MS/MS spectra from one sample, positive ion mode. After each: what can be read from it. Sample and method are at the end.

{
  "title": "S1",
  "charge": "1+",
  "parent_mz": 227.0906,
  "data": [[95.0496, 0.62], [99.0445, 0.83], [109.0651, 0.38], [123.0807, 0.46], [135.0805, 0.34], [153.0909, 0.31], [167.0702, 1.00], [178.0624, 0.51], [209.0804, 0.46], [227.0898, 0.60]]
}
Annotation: Unknown. RT = 1.9 min

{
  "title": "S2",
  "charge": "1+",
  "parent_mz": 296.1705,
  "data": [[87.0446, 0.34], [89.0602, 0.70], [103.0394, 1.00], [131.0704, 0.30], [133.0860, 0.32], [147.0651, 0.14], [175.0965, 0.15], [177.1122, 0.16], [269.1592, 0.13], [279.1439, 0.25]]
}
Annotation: Likely formula C12H22O7 ([M+NH4]+, ion C12H26NO7+). RT = 2.0 min.
Peak formulas, by exact mass: 279.1439 C12H23O7+ loss of NH3; 269.1592 C11H25O7+ loss of HCN; 177.1122 C8H17O4+ loss of C4H9NO3; 175.0965 C8H15O4+ loss of C4H11NO3; 147.0651 C6H11O4+ loss of C6H15NO3; 131.0704 C6H11O3+ loss of C6H15NO4; 103.0394 C4H7O3+ loss of C8H19NO4; 89.0602 C4H9O2+; 87.0446 C4H7O2+
Possible structures for C12H22O7 [M+NH4]+ (probability): 1,4,7,10,13,16-hexaoxacyclooctadecan-2-one, O=C1COCCOCCOCCOCCOCCO1: 0.49; none of these: 0.51

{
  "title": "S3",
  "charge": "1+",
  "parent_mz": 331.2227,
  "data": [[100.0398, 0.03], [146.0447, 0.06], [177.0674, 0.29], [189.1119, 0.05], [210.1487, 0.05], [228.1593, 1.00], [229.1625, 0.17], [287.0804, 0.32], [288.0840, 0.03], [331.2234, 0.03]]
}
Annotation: Unassigned. RT = 2.0 min

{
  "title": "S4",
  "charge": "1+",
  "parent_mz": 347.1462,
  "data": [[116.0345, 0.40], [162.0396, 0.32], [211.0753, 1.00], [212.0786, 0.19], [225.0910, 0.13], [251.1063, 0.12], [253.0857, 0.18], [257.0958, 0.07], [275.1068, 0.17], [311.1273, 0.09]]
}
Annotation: Unassigned. RT = 2.0 min

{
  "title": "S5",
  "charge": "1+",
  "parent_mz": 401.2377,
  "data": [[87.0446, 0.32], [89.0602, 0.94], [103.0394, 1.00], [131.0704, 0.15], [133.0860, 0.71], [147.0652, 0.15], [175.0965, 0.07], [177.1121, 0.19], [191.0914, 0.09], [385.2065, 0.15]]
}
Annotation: Likely formula C17H36O10 ([M+H]+, ion C17H37O10+). RT = 2.0 min.
Peak formulas, by exact mass: 385.2065 C16H33O10+ loss of CH4; 191.0914 C8H15O5+; 177.1121 C8H17O4+; 175.0965 C8H15O4+; 147.0652 C6H11O4+; 131.0704 C6H11O3+; 103.0394 C4H7O3+; 89.0602 C4H9O2+; 87.0446 C4H7O2+

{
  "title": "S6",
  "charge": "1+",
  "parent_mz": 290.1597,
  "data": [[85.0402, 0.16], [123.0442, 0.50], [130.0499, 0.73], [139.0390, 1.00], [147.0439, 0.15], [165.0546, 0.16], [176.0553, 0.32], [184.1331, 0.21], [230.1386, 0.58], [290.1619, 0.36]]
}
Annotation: Likely formula C13H23NO6 ([M+H]+, ion C13H24NO6+). Class: Carboxylic acids and derivatives. RT = 2.0 min.
Peak formulas, by exact mass: 290.1619 precursor; 230.1386 C11H20NO4+ loss of C2H4O2; 184.1331 C10H18NO2+ loss of C3H6O4; 176.0553 C6H10NO5+ loss of C7H14O; 147.0439 C9H7O2+ loss of C4H17NO4; 139.0390 C7H7O3+ loss of C6H17NO3; 130.0499 C5H8NO3+ loss of C8H16O3; 123.0442 C7H7O2+ loss of C6H17NO4

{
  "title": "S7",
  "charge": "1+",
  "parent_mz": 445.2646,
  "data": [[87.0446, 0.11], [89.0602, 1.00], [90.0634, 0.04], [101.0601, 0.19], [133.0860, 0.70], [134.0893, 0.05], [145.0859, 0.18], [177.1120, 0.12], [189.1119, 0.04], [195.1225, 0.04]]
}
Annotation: Likely formula C19H40O11 ([M+H]+, ion C19H41O11+). Class: Glycerolipids. RT = 2.0 min.
Peak formulas, by exact mass: 195.1225 C8H19O5+; 177.1120 C8H17O4+; 145.0859 C7H13O3+; 101.0601 C5H9O2+; 89.0602 C4H9O2+; 87.0446 C4H7O2+

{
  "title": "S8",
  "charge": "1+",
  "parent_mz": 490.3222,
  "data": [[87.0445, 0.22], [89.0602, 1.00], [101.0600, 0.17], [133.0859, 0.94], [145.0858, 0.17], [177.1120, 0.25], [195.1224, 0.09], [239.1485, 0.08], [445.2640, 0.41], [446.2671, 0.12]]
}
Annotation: The ion is C21H48NO11+. RT = 2.1 min.
Peak formulas, by exact mass: 445.2640 C19H41O11+ loss of C2H7N; 239.1485 C10H23O6+; 195.1224 C8H19O5+; 177.1120 C8H17O4+; 145.0858 C7H13O3+; 101.0600 C5H9O2+; 89.0602 C4H9O2+; 87.0445 C4H7O2+

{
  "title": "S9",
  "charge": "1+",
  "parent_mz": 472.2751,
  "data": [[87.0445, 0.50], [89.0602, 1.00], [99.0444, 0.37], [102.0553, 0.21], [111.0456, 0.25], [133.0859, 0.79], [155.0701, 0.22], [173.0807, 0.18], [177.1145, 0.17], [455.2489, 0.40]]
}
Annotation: The ion is C20H42NO11+. RT = 2.1 min.
Peak formulas, by exact mass: 455.2489 C20H39O11+ loss of NH3; 177.1145 C11H15NO+•; 173.0807 C8H13O4+; 155.0701 C8H11O3+; 99.0444 C5H7O2+; 89.0602 C4H9O2+; 87.0445 C4H7O2+

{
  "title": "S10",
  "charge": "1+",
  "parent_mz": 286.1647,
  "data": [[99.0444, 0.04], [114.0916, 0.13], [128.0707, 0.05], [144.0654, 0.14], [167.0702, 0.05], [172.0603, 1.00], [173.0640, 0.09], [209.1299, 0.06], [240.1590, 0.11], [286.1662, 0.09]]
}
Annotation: Likely formula C14H23NO5 ([M+H]+, ion C14H24NO5+). Class: Carboxylic acids and derivatives. RT = 2.1 min.
Peak formulas, by exact mass: 286.1662 precursor; 240.1590 C13H22NO3+ loss of CH2O2; 172.0603 C7H10NO4+ loss of C7H14O; 167.0702 C9H11O3+ loss of C5H13NO2; 144.0654 C6H10NO3+ loss of C8H14O2; 128.0707 C6H10NO2+ loss of C8H14O3; 114.0916 C6H12NO+ loss of C8H12O4

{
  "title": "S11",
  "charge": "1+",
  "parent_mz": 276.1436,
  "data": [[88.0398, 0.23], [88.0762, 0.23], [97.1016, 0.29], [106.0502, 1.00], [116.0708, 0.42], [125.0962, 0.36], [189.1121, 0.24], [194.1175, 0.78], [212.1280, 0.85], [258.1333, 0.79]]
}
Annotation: The ion is C12H22NO6+. RT = 2.2 min.
Peak formulas, by exact mass: 258.1333 C12H20NO5+ loss of H2O; 212.1280 C11H18NO3+ loss of CH2O2 + H2O; 194.1175 C11H16NO2+ loss of CH6O4; 189.1121 C9H17O4+ loss of C3H5NO2; 125.0962 C8H13O+ loss of C4H9NO5; 116.0708 C5H10NO2+ loss of C7H12O4; 106.0502 C3H8NO3+ loss of C9H14O3; 97.1016 C7H13+ loss of C5H9NO6; 88.0762 C4H10NO+ loss of C8H12O5; 88.0398 C3H6NO2+ loss of C9H16O4

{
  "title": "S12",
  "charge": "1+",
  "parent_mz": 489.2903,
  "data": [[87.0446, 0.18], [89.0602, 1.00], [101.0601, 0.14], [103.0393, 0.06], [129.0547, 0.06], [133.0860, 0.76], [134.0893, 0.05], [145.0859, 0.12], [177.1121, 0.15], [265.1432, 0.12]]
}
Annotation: The ion is C21H45O12+. RT = 2.2 min.
Peak formulas, by exact mass: 265.1432 C15H21O4+; 177.1121 C8H17O4+; 145.0859 C7H13O3+; 129.0547 C6H9O3+; 103.0393 C4H7O3+; 101.0601 C5H9O2+; 89.0602 C4H9O2+; 87.0446 C4H7O2+

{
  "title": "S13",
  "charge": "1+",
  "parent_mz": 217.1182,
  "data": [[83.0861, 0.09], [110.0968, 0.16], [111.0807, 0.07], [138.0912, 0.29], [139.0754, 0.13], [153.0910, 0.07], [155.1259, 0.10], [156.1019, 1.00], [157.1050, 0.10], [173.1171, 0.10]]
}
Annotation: Likely formula C9H16N2O4 ([M+H]+, ion C9H17N2O4+). RT = 2.2 min.
Peak formulas, by exact mass: 156.1019 C8H14NO2+ loss of CH3NO2; 139.0754 C8H11O2+ loss of CH6N2O2; 138.0912 C8H12NO+ loss of CH5NO3; 111.0807 C7H11O+ loss of C2H6N2O3; 110.0968 C7H12N+ loss of C2H5NO4; 83.0861 C6H11+ loss of C3H6N2O4
Possible structures for C9H16N2O4 [M+H]+ (probability): NC(=O)NC(=O)CCCCCCC(=O)O (in silico): 0.19; none of these: 0.81

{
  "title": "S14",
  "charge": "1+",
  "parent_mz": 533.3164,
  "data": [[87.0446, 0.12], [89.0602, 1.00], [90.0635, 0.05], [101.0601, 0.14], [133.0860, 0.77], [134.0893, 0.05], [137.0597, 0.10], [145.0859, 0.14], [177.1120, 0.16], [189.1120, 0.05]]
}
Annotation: The ion is C23H49O13+. RT = 2.2 min.
Peak formulas, by exact mass: 189.1120 C9H17O4+; 177.1120 C8H17O4+; 145.0859 C7H13O3+; 137.0597 C8H9O2+; 101.0601 C5H9O2+; 89.0602 C4H9O2+; 87.0446 C4H7O2+

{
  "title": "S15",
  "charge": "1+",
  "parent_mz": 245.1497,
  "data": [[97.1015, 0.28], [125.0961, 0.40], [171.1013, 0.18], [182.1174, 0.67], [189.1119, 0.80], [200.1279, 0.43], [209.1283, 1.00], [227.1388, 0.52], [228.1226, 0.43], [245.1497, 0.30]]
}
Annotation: The ion is C11H21N2O4+. RT = 2.3 min.
Peak formulas, by exact mass: 245.1497 precursor; 228.1226 C11H18NO4+ loss of NH3; 227.1388 C11H19N2O3+ loss of H2O; 209.1283 C11H17N2O2+ loss of 2 H2O; 200.1279 C10H18NO3+ loss of CH3NO; 189.1119 C9H17O4+ loss of C2H4N2; 182.1174 C10H16NO2+ loss of CH5NO2; 171.1013 C9H15O3+ loss of C2H6N2O; 125.0961 C8H13O+ loss of C3H8N2O3; 97.1015 C7H13+ loss of C4H8N2O4

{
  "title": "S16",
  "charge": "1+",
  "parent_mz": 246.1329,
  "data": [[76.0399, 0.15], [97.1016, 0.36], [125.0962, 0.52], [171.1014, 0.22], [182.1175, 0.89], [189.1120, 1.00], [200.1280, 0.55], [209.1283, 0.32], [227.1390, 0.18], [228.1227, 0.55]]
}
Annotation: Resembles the [M+H]+ spectrum of Suberyl glycine (O=C(O)CCCCCCC(O)=NCC(=O)O, m/z 232.1179); the precursor differs by +CH2. Likely C11H19NO5, observed as [M+H]+. Reads as one more CH2 (methylated form or homolog). Treat the relationship as a lead only. RT = 2.3 min.
Peak formulas, by exact mass: 228.1227 C11H18NO4+ loss of H2O; 200.1280 C10H18NO3+ loss of CH2O2; 189.1120 C9H17O4+ loss of C2H3NO; 182.1175 C10H16NO2+ loss of CH2O2 + H2O; 171.1014 C9H15O3+ loss of C2H5NO2; 125.0962 C8H13O+ loss of C3H7NO4; 97.1016 C7H13+ loss of C4H7NO5; 76.0399 C2H6NO2+ loss of C9H14O3

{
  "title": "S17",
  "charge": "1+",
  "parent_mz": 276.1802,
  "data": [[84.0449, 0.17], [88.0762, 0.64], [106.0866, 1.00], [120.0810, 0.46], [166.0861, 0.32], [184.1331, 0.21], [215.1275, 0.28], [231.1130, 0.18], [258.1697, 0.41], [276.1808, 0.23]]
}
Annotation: Likely formula C13H25NO5 ([M+H]+, ion C13H26NO5+). RT = 2.3 min.
Peak formulas, by exact mass: 276.1808 precursor; 258.1697 C13H24NO4+ loss of H2O; 215.1275 C11H19O4+ loss of C2H7NO; 184.1331 C10H18NO2+ loss of C3H8O3; 120.0810 C8H10N+ loss of C5H16O5; 106.0866 C4H12NO2+ loss of C9H14O3; 88.0762 C4H10NO+ loss of C9H16O4; 84.0449 C4H6NO+ loss of C9H20O4
Possible structures for C13H25NO5 [M+H]+ (probability): O=C(O)CCCCCCCC(=O)N(CCO)CCO (in silico): 0.06; O=C(O)CCCCCCCC(=O)OCCNCCO (in silico): 0.05; none of these: 0.89

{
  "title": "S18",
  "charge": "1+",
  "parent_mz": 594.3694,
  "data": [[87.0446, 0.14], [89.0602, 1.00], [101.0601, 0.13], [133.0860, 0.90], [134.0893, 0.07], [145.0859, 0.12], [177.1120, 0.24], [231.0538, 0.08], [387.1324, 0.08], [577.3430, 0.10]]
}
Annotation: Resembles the [M+NH4]+ spectrum of dodecaethylene glycol (OCCOCCOCCOCCOCCOCCOCCOCCOCCOCCOCCOCCO, m/z 564.3590); the precursor differs by +CH2O. Likely C25H52O14, observed as [M+NH4]+. The scaffold is a hypothesis. RT = 2.3 min.
Peak formulas, by exact mass: 577.3430 C25H53O14+ loss of NH3; 177.1120 C8H17O4+; 89.0602 C4H9O2+; 87.0446 C4H7O2+

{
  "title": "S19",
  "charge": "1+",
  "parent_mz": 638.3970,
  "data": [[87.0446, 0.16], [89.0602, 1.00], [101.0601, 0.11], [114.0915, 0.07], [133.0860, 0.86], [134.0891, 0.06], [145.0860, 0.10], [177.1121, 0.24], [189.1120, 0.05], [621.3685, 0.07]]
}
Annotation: The ion is C27H60NO15+. Class: Glycerolipids. RT = 2.4 min.
Peak formulas, by exact mass: 621.3685 C27H57O15+ loss of NH3; 189.1120 C9H17O4+; 177.1121 C8H17O4+; 145.0860 C7H13O3+; 101.0601 C5H9O2+; 89.0602 C4H9O2+; 87.0446 C4H7O2+

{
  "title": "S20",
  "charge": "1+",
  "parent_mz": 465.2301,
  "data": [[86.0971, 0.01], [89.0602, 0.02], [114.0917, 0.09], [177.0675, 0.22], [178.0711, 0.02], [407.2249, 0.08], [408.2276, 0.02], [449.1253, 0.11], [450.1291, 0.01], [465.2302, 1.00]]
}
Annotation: Likely formula C19H38O11 ([M+Na]+, ion C19H38NaO11+). Class: Carboxylic acids and derivatives. Another ion of the same compound would help confirm this. RT = 2.5 min.
Peak formulas, by exact mass: 465.2302 precursor; 407.2249 C17H36NaO9+ loss of C2H2O2; 89.0602 C4H9O2+

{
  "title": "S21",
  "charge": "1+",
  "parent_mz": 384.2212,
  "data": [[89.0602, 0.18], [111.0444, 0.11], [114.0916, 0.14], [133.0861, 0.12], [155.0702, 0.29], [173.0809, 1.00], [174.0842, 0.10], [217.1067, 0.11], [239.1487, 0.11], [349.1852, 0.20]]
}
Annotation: Likely formula C16H30O9 ([M+NH4]+, ion C16H34NO9+). RT = 2.5 min.
Peak formulas, by exact mass: 349.1852 C16H29O8+ loss of H2O + NH3; 239.1487 C10H23O6+ loss of C6H11NO3; 173.0809 C8H13O4+; 155.0702 C8H11O3+; 111.0444 C6H7O2+; 89.0602 C4H9O2+
Possible structures for C16H30O9 [M+NH4]+ (probability): O=C(O)CCCCC(=O)OCCOCCOCCOCCOCCO: 0.52; none of these: 0.48

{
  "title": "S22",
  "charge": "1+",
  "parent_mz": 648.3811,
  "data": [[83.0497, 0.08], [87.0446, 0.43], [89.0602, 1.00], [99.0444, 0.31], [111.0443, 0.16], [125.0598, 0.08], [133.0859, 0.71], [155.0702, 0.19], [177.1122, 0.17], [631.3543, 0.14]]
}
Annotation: Likely formula C28H54O15 ([M+NH4]+, ion C28H58NO15+). RT = 2.5 min.
Peak formulas, by exact mass: 631.3543 C28H55O15+ loss of NH3; 177.1122 C8H17O4+; 155.0702 C8H11O3+; 125.0598 C7H9O2+; 111.0443 C6H7O2+; 99.0444 C5H7O2+; 89.0602 C4H9O2+; 87.0446 C4H7O2+; 83.0497 C5H7O+
Possible structures for C28H54O15 [M+NH4]+ (probability): OCCOCCOCCOCCOCCOCCOC1COC2C(OCCOCCOCCOCCOCCO)COC12 (in silico): 0.14; none of these: 0.86

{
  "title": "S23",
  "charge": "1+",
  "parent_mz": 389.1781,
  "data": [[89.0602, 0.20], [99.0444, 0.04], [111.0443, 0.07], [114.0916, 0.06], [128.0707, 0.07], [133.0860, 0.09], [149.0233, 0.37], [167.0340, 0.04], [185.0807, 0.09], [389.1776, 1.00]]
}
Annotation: Likely formula C16H30O9 ([M+Na]+, ion C16H30NaO9+). Another ion of the same compound would help confirm this. RT = 2.5 min.
Peak formulas, by exact mass: 389.1776 precursor; 185.0807 C9H13O4+; 167.0340 C8H7O4+; 149.0233 C8H5O3+; 111.0443 C6H7O2+; 99.0444 C5H7O2+; 89.0602 C4H9O2+

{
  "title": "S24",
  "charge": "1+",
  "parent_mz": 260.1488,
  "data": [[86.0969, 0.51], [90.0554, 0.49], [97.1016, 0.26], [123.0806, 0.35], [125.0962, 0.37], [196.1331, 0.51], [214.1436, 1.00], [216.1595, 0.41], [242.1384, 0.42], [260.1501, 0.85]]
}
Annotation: Likely formula C12H21NO5 ([M+H]+, ion C12H22NO5+). Class: Carboxylic acids and derivatives. RT = 2.5 min.
Peak formulas, by exact mass: 260.1501 precursor; 242.1384 C12H20NO4+ loss of H2O; 216.1595 C11H22NO3+ loss of CO2; 214.1436 C11H20NO3+ loss of CH2O2; 196.1331 C11H18NO2+ loss of CH2O2 + H2O; 125.0962 C8H13O+ loss of C4H9NO4; 123.0806 C8H11O+ loss of C4H11NO4; 97.1016 C7H13+ loss of C5H9NO5; 90.0554 C3H8NO2+ loss of C9H14O3; 86.0969 C5H12N+ loss of C7H10O5
Possible structures for C12H21NO5 [M+H]+ (probability): CC(NC(=O)CCCCCCCC(=O)O)C(=O)O (in silico): 0.12; none of these: 0.88

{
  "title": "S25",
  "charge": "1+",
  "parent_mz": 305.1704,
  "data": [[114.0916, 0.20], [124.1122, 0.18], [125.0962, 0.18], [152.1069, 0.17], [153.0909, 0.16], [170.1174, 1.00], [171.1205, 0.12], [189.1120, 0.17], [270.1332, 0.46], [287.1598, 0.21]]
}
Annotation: Likely formula C13H24N2O6 ([M+H]+, ion C13H25N2O6+). RT = 2.6 min.
Peak formulas, by exact mass: 287.1598 C13H23N2O5+ loss of H2O; 270.1332 C13H20NO5+ loss of H2O + NH3; 189.1120 C9H17O4+ loss of C4H8N2O2; 170.1174 C9H16NO2+ loss of C4H9NO4; 153.0909 C9H13O2+ loss of C4H12N2O4; 152.1069 C9H14NO+ loss of C4H11NO5; 125.0962 C8H13O+ loss of C5H12N2O5; 124.1122 C8H14N+ loss of C5H11NO6; 114.0916 C6H12NO+ loss of C7H13NO5

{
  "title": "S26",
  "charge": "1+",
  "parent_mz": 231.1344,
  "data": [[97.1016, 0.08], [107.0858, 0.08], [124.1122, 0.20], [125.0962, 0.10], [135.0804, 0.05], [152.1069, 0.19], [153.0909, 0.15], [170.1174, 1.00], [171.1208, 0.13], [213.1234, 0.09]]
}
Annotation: Likely formula C10H18N2O4 ([M+H]+, ion C10H19N2O4+). Class: Fatty Acyls. RT = 2.6 min.
Peak formulas, by exact mass: 213.1234 C10H17N2O3+ loss of H2O; 170.1174 C9H16NO2+ loss of CH3NO2; 153.0909 C9H13O2+ loss of CH6N2O2; 152.1069 C9H14NO+ loss of CH5NO3; 135.0804 C9H11O+ loss of CH8N2O3; 125.0962 C8H13O+ loss of C2H6N2O3; 124.1122 C8H14N+ loss of C2H5NO4; 107.0858 C8H11+ loss of C2H8N2O4; 97.1016 C7H13+ loss of C3H6N2O4
Possible structures for C10H18N2O4 [M+H]+ (probability): NC(=O)NC(=O)CCCCCCCC(=O)O (in silico): 0.22; none of these: 0.78

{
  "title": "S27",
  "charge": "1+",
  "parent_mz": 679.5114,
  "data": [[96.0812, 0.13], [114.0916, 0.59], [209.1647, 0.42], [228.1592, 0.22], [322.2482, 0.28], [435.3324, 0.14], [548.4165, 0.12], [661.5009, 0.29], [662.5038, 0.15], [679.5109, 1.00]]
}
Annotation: The ion is C36H67N6O6+. RT = 2.7 min.
Peak formulas, by exact mass: 679.5109 precursor; 661.5009 C36H65N6O5+ loss of H2O; 548.4165 C30H54N5O4+ loss of C6H13NO2; 435.3324 C24H43N4O3+; 228.1592 C12H22NO3+; 209.1647 C12H21N2O+; 114.0916 C6H12NO+; 96.0812 C6H10N+

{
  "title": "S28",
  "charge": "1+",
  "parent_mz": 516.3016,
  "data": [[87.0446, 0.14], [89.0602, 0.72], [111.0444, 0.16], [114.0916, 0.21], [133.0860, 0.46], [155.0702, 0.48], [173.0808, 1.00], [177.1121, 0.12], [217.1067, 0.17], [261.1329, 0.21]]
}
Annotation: The ion is C22H46NO12+. RT = 2.8 min.
Peak formulas, by exact mass: 261.1329 C12H21O6+; 217.1067 C10H17O5+; 177.1121 C8H17O4+; 173.0808 C8H13O4+; 155.0702 C8H11O3+; 111.0444 C6H7O2+; 89.0602 C4H9O2+; 87.0446 C4H7O2+

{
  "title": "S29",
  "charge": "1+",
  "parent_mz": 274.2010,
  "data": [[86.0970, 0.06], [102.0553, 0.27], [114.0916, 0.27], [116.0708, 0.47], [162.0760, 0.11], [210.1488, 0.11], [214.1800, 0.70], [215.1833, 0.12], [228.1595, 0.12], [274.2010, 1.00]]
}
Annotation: Likely formula C14H27NO4 ([M+H]+, ion C14H28NO4+). Class: Carboxylic acids and derivatives. RT = 2.8 min.
Peak formulas, by exact mass: 274.2010 precursor; 228.1595 C12H22NO3+ loss of C2H6O; 214.1800 C12H24NO2+ loss of C2H4O2; 210.1488 C12H20NO2+ loss of C2H8O2; 162.0760 C6H12NO4+ loss of C8H16; 116.0708 C5H10NO2+ loss of C9H18O2; 114.0916 C6H12NO+ loss of C8H16O3; 102.0553 C4H8NO2+ loss of C10H20O2; 86.0970 C5H12N+ loss of C9H16O4
Possible structures for C14H27NO4 [M+H]+ (probability): 3-[2-carboxyethyl(octyl)amino]propanoic acid, CCCCCCCCN(CCC(=O)O)CCC(=O)O: 0.36; 3-[2-carboxyethyl(2-ethylhexyl)amino]propanoic acid, CCCCC(CC)CN(CCC(=O)O)CCC(=O)O: 0.18; none of these: 0.46

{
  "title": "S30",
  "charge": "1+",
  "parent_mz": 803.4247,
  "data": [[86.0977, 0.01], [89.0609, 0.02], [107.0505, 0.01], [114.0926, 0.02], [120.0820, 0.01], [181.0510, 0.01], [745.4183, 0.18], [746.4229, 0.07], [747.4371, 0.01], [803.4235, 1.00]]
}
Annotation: Unassigned. RT = 2.8 min

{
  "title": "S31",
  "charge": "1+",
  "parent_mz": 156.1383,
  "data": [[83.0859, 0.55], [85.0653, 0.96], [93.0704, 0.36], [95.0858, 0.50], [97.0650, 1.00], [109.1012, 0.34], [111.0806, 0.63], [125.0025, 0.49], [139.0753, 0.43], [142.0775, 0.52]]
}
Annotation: The ion is C9H18NO+. RT = 2.9 min.
Peak formulas, by exact mass: 111.0806 C7H11O+ loss of C2H7N; 109.1012 C8H13+ loss of CH5NO; 97.0650 C6H9O+ loss of C3H9N; 95.0858 C7H11+ loss of C2H7NO; 93.0704 C7H9+ loss of C2H9NO; 85.0653 C5H9O+ loss of C4H9N; 83.0859 C6H11+ loss of C3H7NO

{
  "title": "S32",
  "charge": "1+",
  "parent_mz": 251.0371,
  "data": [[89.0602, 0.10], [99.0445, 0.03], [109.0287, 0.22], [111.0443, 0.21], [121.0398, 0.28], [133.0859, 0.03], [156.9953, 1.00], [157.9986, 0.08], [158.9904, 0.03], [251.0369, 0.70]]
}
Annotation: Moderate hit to Bisphenol S, O=S(=O)(c1ccc(O)cc1)c1ccc(O)cc1; C12H10O4S as [M+H]+. The formula is firmer than the structure. Belongs to Benzenoids / Benzene and substituted derivatives. RT = 3.0 min.
Peak formulas, by exact mass: 251.0369 precursor; 156.9953 C6H5O3S+ loss of C6H6O; 111.0443 C6H7O2+ loss of C6H4O2S; 109.0287 C6H5O2+ loss of C6H6O2S

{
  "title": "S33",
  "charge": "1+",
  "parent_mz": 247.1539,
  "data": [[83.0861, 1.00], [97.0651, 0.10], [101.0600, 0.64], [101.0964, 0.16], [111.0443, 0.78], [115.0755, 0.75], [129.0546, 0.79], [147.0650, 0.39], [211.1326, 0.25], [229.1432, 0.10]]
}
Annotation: Likely formula C12H22O5 ([M+H]+, ion C12H23O5+). RT = 3.0 min.
Peak formulas, by exact mass: 229.1432 C12H21O4+ loss of H2O; 211.1326 C12H19O3+ loss of 2 H2O; 147.0650 C6H11O4+ loss of C6H12O; 129.0546 C6H9O3+ loss of C6H14O2; 115.0755 C6H11O2+ loss of C6H12O3; 111.0443 C6H7O2+ loss of C6H16O3; 101.0964 C6H13O+ loss of C6H10O4; 101.0600 C5H9O2+ loss of C7H14O3; 97.0651 C6H9O+ loss of C6H14O4; 83.0861 C6H11+ loss of C6H12O5
Possible structures for C12H22O5 [M+H]+ (probability): 6-(6-hydroxyhexoxy)-6-oxohexanoic acid, O=C(O)CCCCC(=O)OCCCCCCO (in silico): 0.06; 6-(3-hydroxyhexoxy)-6-oxohexanoic acid, CCCC(O)CCOC(=O)CCCCC(=O)O: 0.06; 6-(4-hydroxyhexoxy)-6-oxohexanoic acid, CCC(O)CCCOC(=O)CCCCC(=O)O: 0.04; 6-(2-hydroxyhexoxy)-6-oxohexanoic acid, CCCCC(O)COC(=O)CCCCC(=O)O: 0.04; none of these: 0.80

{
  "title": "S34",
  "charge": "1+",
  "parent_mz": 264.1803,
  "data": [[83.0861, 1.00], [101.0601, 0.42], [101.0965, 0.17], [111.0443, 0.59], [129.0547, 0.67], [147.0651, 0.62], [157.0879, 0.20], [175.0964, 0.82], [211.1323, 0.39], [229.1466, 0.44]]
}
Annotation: Likely formula C12H22O5 ([M+NH4]+, ion C12H26NO5+). RT = 3.0 min.
Peak formulas, by exact mass: 211.1323 C12H19O3+ loss of 2 H2O + NH3; 175.0964 C8H15O4+ loss of C4H11NO; 147.0651 C6H11O4+ loss of C6H15NO; 129.0547 C6H9O3+ loss of C6H17NO2; 111.0443 C6H7O2+ loss of C6H19NO3; 101.0965 C6H13O+ loss of C6H13NO4; 101.0601 C5H9O2+ loss of C7H17NO3; 83.0861 C6H11+ loss of C6H15NO5

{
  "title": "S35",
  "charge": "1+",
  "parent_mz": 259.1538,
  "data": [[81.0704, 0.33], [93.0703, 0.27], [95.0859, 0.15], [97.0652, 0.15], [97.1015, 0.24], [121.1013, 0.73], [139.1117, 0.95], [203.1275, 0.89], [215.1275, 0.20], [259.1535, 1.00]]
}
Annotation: Ion formula probably C13H23O5+. RT = 3.0 min.
Peak formulas, by exact mass: 259.1535 precursor; 215.1275 C11H19O4+ loss of C2H4O; 203.1275 C10H19O4+ loss of C3H4O; 139.1117 C9H15O+ loss of C4H8O4; 121.1013 C9H13+ loss of C4H10O5; 97.1015 C7H13+ loss of C6H10O5; 97.0652 C6H9O+ loss of C7H14O4; 95.0859 C7H11+ loss of C6H12O5; 93.0703 C7H9+ loss of C6H14O5; 81.0704 C6H9+ loss of C7H14O5

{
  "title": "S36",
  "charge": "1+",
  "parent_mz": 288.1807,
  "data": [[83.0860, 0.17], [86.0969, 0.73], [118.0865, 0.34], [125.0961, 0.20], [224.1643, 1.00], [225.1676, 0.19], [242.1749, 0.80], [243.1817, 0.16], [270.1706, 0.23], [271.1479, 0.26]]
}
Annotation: Likely formula C14H25NO5 ([M+H]+, ion C14H26NO5+). Class: Carboxylic acids and derivatives. RT = 3.1 min.
Peak formulas, by exact mass: 270.1706 C14H24NO4+ loss of H2O; 242.1749 C13H24NO3+ loss of CH2O2; 224.1643 C13H22NO2+ loss of CH2O2 + H2O; 125.0961 C8H13O+ loss of C6H13NO4; 118.0865 C5H12NO2+ loss of C9H14O3; 86.0969 C5H12N+; 83.0860 C6H11+

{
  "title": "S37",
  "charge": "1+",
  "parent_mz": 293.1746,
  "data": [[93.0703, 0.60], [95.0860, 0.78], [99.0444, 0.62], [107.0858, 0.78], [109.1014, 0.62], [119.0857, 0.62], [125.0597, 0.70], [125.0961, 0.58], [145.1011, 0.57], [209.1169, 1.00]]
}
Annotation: Unassigned. RT = 3.1 min

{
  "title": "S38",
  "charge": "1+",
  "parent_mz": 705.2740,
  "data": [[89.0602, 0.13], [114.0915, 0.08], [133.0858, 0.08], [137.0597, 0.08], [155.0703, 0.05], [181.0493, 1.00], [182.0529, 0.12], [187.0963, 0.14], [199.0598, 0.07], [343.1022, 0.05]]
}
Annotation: The ion is C35H45O15+. Class: Lignan glycosides. RT = 3.2 min.
Peak formulas, by exact mass: 343.1022 C15H19O9+; 199.0598 C9H11O5+; 187.0963 C9H15O4+; 181.0493 C9H9O4+; 155.0703 C8H11O3+; 137.0597 C8H9O2+; 89.0602 C4H9O2+

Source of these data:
Listed for the study as a whole: Homo sapiens, environmental samples
Instrument: Orbitrap (Q-Exactive)
Study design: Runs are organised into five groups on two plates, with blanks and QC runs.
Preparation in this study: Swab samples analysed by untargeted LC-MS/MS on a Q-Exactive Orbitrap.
Material: swab
MassIVE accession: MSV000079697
